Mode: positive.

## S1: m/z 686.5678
'341.3048': 10000 "C21H41O3+"
'686.5690': 8481 "precursor"
'669.5414': 2151 "C43H73O5+ loss of NH3"
'385.2723': 1953 "C25H37O3+"
'311.2368': 1093 "C22H31O+"
'651.5330': 1033 "C43H71O4+ loss of H2O + NH3"
'293.2267': 636 "C22H29+"
DG 18:0_22:6, C43H72O5, [M+NH4]+; diacylglycerol by its class-specific fragments. Double-bond positions are not determined. Elutes at 8.0 min.

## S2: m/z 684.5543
'684.5576': 10000 "precursor"
'339.2895': 7559 "C21H39O3+"
'649.5145': 2219 "C43H69O4+ loss of H2O + NH3"
'385.2714': 1737 "C25H37O3+"
'667.5291': 1422 "C43H71O5+ loss of NH3"
'537.4855': 1293 "C34H65O4+"
'311.2394': 916
'411.3038': 911
'429.0845': 873
'425.3214': 834
'667.4648': 810
'439.3445': 723
'293.2274': 645 "C22H29+"
'611.4003': 517
diacylglycerol; DG 18:1_22:6; C43H70O5; [M+NH4]+. Elutes at 7.6 min.

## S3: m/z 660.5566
'660.5479': 10000 "precursor"
'339.2892': 9507 "C21H39O3+"
'643.5219': 2371
'287.2373': 2233 "C20H31O+"
'625.5203': 1639 "C41H69O4+ loss of H2O + NH3"
'361.2716': 1586 "C23H37O3+"
'269.2257': 1109 "C20H29+"
'643.5474': 890
'203.1804': 574 "C15H23+"
'271.2443': 530
'625.5035': 489
'121.1048': 430
DG 18:1_20:4, C41H70O5, [M+NH4]+; diacylglycerol by its class-specific fragments. Elutes at 7.7 min.

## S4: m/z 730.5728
'730.5697': 10000 "precursor"
'339.2890': 5991 "C21H39O3+"
'392.2926': 2878
'589.5516': 1941 "C39H73O3+"
'307.2991': 364 "C21H39O+"
'462.2973': 354 "C23H45NO6P+"
'367.3221': 271 "C23H43O3+"
Likely formula C41H80NO7P ([M+H]+, ion C41H81NO7P+). Likely class: Glycerophospholipids. Elutes at 7.7 min.

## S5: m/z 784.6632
'766.6525': 10000 "C46H88NO7+ loss of H2O"
'784.6621': 7930 "precursor"
'604.6003': 4316 "C40H78NO2+"
'264.2684': 2295 "C18H34N+"
'586.5886': 1227 "C40H76NO+"
'643.5966': 801
'622.6096': 644 "C40H80NO3+"
'309.2763': 498
Likely formula C46H89NO8 ([M+H]+, ion C46H90NO8+). Elutes at 8.0 min.

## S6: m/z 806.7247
'806.7176': 10000 "precursor"
'535.4690': 4746 "C34H63O4+"
'549.4850': 1266 "C35H65O4+"
'547.4704': 1121 "C35H63O4+"
'533.4537': 772 "C34H61O4+"
'521.4521': 709
'563.4990': 529
'561.4860': 500 "C36H65O4+"
'507.4338': 374
'509.4524': 304
Level 3: TG 47:2 | C50H92O6 | [M+NH4]+. Elutes at 10.1 min.

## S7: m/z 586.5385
'313.2733': 10000 "C19H37O3+"
'551.5012': 8853 "C35H67O4+ loss of H2O + NH3"
'586.5380': 2229 "precursor"
'569.5135': 570 "C35H69O5+ loss of NH3"
Head-group and chain ions give diacylglycerol: DG 16:0_16:0, C35H68O5, [M+NH4]+. Branching and the place of the chain on the backbone are not determined. Elutes at 8.0 min.

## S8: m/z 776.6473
'776.6453': 10000 "precursor"
'184.0727': 1411 "C5H15NO4P+"
'691.5264': 554
'385.2727': 434
'716.4905': 306
'392.2920': 273
'691.5056': 217
'714.5192': 130
'715.4258': 104
'714.4910': 104
'694.5374': 77
'299.0638': 67
'124.9995': 65 "C2H6O4P+"
Level 3: PC O-36:0 | C44H90NO7P | [M+H]+. Elutes at 8.1 min.

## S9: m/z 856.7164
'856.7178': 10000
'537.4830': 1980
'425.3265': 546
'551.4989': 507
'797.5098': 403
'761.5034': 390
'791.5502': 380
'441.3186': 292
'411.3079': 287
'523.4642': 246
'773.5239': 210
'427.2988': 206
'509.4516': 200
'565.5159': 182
Unassigned. Elutes at 9.8 min.

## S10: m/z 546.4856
'529.4588': 10000 "C35H61O3+ loss of NH3"
'259.1691': 2749 "C17H23O2+"
'221.1173': 2157 "C13H17O3+"
'165.0546': 1802 "C9H9O3+"
'473.3971': 1271 "C31H53O3+ loss of C4H11N"
'147.0443': 898 "C9H7O2+"
'203.1064': 775 "C13H15O2+"
'546.4847': 668 "precursor"
'277.1808': 477 "C17H25O3+"
The ion is C35H64NO3+. Elutes at 8.5 min.

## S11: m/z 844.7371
'844.7347': 10000 "precursor"
'573.4877': 2177 "C37H65O4+"
'547.4722': 1696 "C35H63O4+"
'549.4878': 947 "C35H65O4+"
'571.4716': 817 "C37H63O4+"
'827.7085': 656 "C53H95O6+ loss of NH3"
'599.5015': 640 "C39H67O4+"
'575.5015': 447 "C37H67O4+"
'545.4521': 324
'601.5137': 141
'263.2356': 106 "C18H31O+"
'545.4813': 103
'659.6064': 88
triacylglycerol; TG 50:4; C53H94O6; [M+NH4]+. Elutes at 10.1 min.

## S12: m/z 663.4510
'663.4500': 10000 "precursor"
'607.3871': 4583 "C38H56O4P+ loss of C4H8"
'495.2654': 4180 "C30H40O4P+"
'551.3270': 4102 "C34H48O4P+"
'439.2029': 1266 "C26H32O4P+"
'383.1393': 432 "C22H24O4P+"
'327.0796': 219
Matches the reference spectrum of Tris(2,4-di-tert-butylphenyl)phosphate. Formula C42H63O4P, ion [M+H]+, structure c1c(C(C)(C)C)ccc(OP(=O)(Oc2ccc(C(C)(C)C)cc2C(C)(C)C)Oc2ccc(C(C)(C)C)cc2C(C)(C)C)c1C(C)(C)C. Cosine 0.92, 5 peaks. Elutes at 7.7 min.

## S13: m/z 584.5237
'549.4893': 10000 "C35H65O4+ loss of H2O + NH3"
'313.2733': 6011 "C19H37O3+"
'311.2579': 3857 "C19H35O3+"
'584.5269': 3755 "precursor"
'195.0347': 1429
'372.0568': 924
'567.4758': 710
'237.2235': 657
'285.2451': 603
'567.4991': 597 "C35H67O5+ loss of NH3"
'390.0652': 542
'371.0545': 529
'196.0409': 527
'310.2570': 457
Head-group and chain ions give diacylglycerol: DG 16:0_16:1, C35H66O5, [M+NH4]+. Elutes at 7.5 min.

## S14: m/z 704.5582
'704.5561': 10000 "precursor"
'313.2736': 7095 "C19H37O3+"
'392.2917': 3687 "C20H43NO4P+"
'563.5369': 2148 "C37H71O3+"
'307.2991': 414 "C21H39O+"
'436.2803': 413 "C21H43NO6P+"
'294.3142': 299 "C20H40N+"
Likely formula C39H78NO7P ([M+H]+, ion C39H79NO7P+). Likely class: Glycerophospholipids. Elutes at 7.6 min.

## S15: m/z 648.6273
'630.6155': 10000 "C42H80NO2+ loss of H2O"
'264.2684': 4780 "C18H34N+"
'648.6255': 2209 "precursor"
'612.6074': 1117 "C42H78NO+ loss of 2 H2O"
'282.2790': 685 "C18H36NO+"
'252.2670': 401 "C17H34N+"
Lipid: Cer 18:1;O2/24:1 (C42H81NO3, [M+H]+). Elutes at 8.5 min.

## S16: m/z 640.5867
'605.5477': 10000 "C39H73O4+ loss of H2O + NH3"
'341.3049': 5425 "C21H41O3+"
'339.2885': 4033 "C21H39O3+"
'640.5884': 2964 "precursor"
'623.5571': 1014 "C39H75O5+ loss of NH3"
DG 18:0_18:1, C39H74O5, [M+NH4]+; diacylglycerol by its class-specific fragments. Elutes at 8.6 min.

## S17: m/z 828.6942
'810.6791': 10000 "C48H92NO8+ loss of H2O"
'828.6913': 5742 "precursor"
'648.6281': 4070 "C42H82NO3+"
'630.6143': 3201 "C42H80NO2+"
'264.2682': 1216 "C18H34N+"
'618.6236': 541
Likely formula C48H93NO9 ([M+H]+, ion C48H94NO9+). Likely class: Sphingolipids. Elutes at 8.3 min.

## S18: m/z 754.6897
'754.6892': 10000 "precursor"
'509.4546': 5903 "C32H61O4+"
'495.4399': 3853 "C31H59O4+"
'481.4230': 2703 "C30H57O4+"
'537.4865': 1517 "C34H65O4+"
'523.4718': 1387 "C33H63O4+"
'467.4038': 319
Level 3: TG 43:0 | C46H88O6 | [M+NH4]+. Elutes at 10.0 min.

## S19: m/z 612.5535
'577.5174': 10000 "C37H69O4+ loss of H2O + NH3"
'339.2889': 6680 "C21H39O3+"
'313.2736': 5903 "C19H37O3+"
'612.5538': 4058 "precursor"
'595.5291': 947 "C37H71O5+ loss of NH3"
Head-group and chain ions give diacylglycerol: DG 16:0_18:1, C37H70O5, [M+NH4]+. Elutes at 8.0 min.

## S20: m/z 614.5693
'579.5311': 10000 "C37H71O4+ loss of H2O + NH3"
'313.2733': 1520 "C19H37O3+"
'614.5674': 1519 "precursor"
'341.3039': 1334 "C21H41O3+"
Tentative composition C37H76NO5+. Elutes at 8.5 min.

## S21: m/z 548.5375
'548.5380': 10000 "precursor"
'264.2688': 8042 "C18H34N+"
'282.2777': 1256 "C18H36NO+"
'530.5294': 1030 "C36H68NO+ loss of H2O"
'252.2677': 969 "C17H34N+"
The ion is C36H70NO2+. Likely class: Sphingolipids. Elutes at 7.5 min.

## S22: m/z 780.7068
'780.7042': 10000 "precursor"
'509.4555': 2983 "C32H61O4+"
'535.4706': 2081 "C34H63O4+"
'521.4544': 1859 "C33H61O4+"
'507.4400': 1442 "C32H59O4+"
'523.4727': 1084 "C33H63O4+"
'537.4855': 1051 "C34H65O4+"
'549.4857': 381 "C35H65O4+"
'762.7648': 340
'745.6157': 304
'495.4365': 285
'563.4963': 212
'481.4267': 178 "C30H57O4+"
'493.4289': 139
[M+NH4]+ of TG 45:1, C48H90O6 (rule-based lipid annotation). Elutes at 10.0 min.

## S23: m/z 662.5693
'341.3052': 10000 "C21H41O3+"
'662.5696': 4502 "precursor"
'645.5436': 3127 "C41H73O5+ loss of NH3"
'361.2737': 2197 "C23H37O3+"
'627.5329': 1841 "C41H71O4+ loss of H2O + NH3"
'287.2368': 1816 "C20H31O+"
'269.2264': 1133 "C20H29+"
'203.1797': 768 "C15H23+"
DG 18:0_20:4, C41H72O5, [M+NH4]+; diacylglycerol by its class-specific fragments. Elutes at 8.1 min.

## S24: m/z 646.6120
'628.5983': 10000 "C42H78NO2+ loss of H2O"
'262.2520': 4705 "C18H32N+"
'646.6111': 2238 "precursor"
'610.5873': 1056
'280.2635': 616 "C18H34NO+"
'264.2668': 511 "C18H34N+"
Likely formula C42H79NO3 ([M+H]+, ion C42H80NO3+). Likely class: Sphingolipids. Elutes at 8.2 min.

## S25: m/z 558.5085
'523.4697': 10000 "C33H63O4+ loss of H2O + NH3"
'541.4137': 7656
'313.2754': 4314 "C19H37O3+"
'285.2398': 3757
'558.5129': 2781 "precursor"
'541.3727': 632
'541.4613': 632
Head-group and chain ions give diacylglycerol: DG 14:0_16:0, C33H64O5, [M+NH4]+. Branching and the place of the chain on the backbone are not determined. Elutes at 7.5 min.

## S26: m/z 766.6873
'766.6885': 10000 "precursor"
'495.4384': 3113 "C31H59O4+"
'521.4536': 3105 "C33H61O4+"
'493.4232': 2144 "C31H57O4+"
'523.4710': 1885 "C33H63O4+"
'748.7471': 1004
'549.4894': 884 "C35H65O4+"
'509.4514': 443
'651.5337': 412
'551.5056': 389 "C35H67O4+"
'467.4146': 347
'465.3887': 346
'535.4623': 300
'507.4383': 243 "C32H59O4+"
triacylglycerol; TG 44:1; C47H88O6; [M+NH4]+. Sum composition; the individual chains are not resolved. Elutes at 9.9 min.

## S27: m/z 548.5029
'419.3511': 10000 "C27H47O3+"
'149.0602': 7881 "C9H9O2+"
'475.4136': 7622 "C31H55O3+ loss of C4H11N"
'167.0708': 5483 "C9H11O3+"
'548.5018': 4404 "precursor"
'531.4766': 2717 "C35H63O3+ loss of NH3"
'107.0505': 2607
'163.1124': 2119 "C11H15O+"
'205.1227': 1295 "C13H17O2+"
'219.1746': 1256 "C15H23O+"
'121.0652': 504 "C8H9O+"
The ion is C35H66NO3+. Likely class: Fatty Acyls. Elutes at 8.2 min.

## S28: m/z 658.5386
'313.2735': 10000 "C19H37O3+"
'658.5387': 7759 "precursor"
'385.2714': 2090 "C25H37O3+"
'641.5104': 1840 "C41H69O5+ loss of NH3"
'623.4980': 1156
'311.2379': 1068 "C22H31O+"
'293.2254': 701 "C22H29+"
diacylglycerol; DG 16:0_22:6; C41H68O5; [M+NH4]+. Elutes at 7.5 min.

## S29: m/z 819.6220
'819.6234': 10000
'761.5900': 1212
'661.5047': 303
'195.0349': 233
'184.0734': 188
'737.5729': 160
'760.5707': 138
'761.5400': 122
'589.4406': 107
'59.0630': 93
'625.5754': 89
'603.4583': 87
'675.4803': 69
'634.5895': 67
Unassigned. Elutes at 9.2 min.

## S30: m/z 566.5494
'548.5386': 10000 "C36H70NO2+ loss of H2O"
'264.2686': 8843 "C18H34N+"
'566.5477': 1927 "precursor"
'282.2789': 1299 "C18H36NO+"
'530.5261': 1212 "C36H68NO+ loss of 2 H2O"
'252.2680': 942 "C17H34N+"
Fragments are those of a ceramide. Mass fits Cer 18:1;O2/18:0, C36H71NO3, as [M+H]+. Elutes at 7.5 min.

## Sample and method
Source: Mus musculus
Method: positive ion mode
Material: Retina
Genotype: db/m control
Health: control
Data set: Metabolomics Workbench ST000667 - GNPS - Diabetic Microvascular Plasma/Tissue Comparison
